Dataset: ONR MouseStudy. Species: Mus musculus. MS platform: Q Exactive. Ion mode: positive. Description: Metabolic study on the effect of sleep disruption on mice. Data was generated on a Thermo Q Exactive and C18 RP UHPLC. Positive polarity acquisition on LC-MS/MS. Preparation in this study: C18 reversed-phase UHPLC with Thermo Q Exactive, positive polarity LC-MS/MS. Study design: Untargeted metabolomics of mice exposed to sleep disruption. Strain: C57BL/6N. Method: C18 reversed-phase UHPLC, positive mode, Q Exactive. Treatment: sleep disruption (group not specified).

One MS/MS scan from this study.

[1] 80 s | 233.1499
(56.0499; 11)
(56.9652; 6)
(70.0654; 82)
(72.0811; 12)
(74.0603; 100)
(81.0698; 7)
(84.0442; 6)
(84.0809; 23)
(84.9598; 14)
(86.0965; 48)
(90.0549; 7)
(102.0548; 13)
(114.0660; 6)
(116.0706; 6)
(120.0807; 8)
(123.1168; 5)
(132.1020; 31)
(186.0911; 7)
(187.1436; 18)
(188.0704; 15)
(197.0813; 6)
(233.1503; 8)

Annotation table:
1 (233.1499): Ion formula C10H21N2O4+; adduct and structure open. Likely class: Carboxylic acids and derivatives.
Peaks:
56.0499 C3H6N+
70.0654 C4H8N+
72.0811 C4H10N+
74.0603 C3H8NO+
81.0698 C6H9+
84.0442 C4H6NO+
84.0809 C5H10N+
86.0965 C5H12N+
90.0549 C3H8NO2+
102.0548 C4H8NO2+
116.0706 C5H10NO2+
120.0807 C8H10N+
123.1168 C9H15+
132.1020 C6H14NO2+
187.1436 C9H19N2O2+ loss of CH2O2
233.1503 precursor
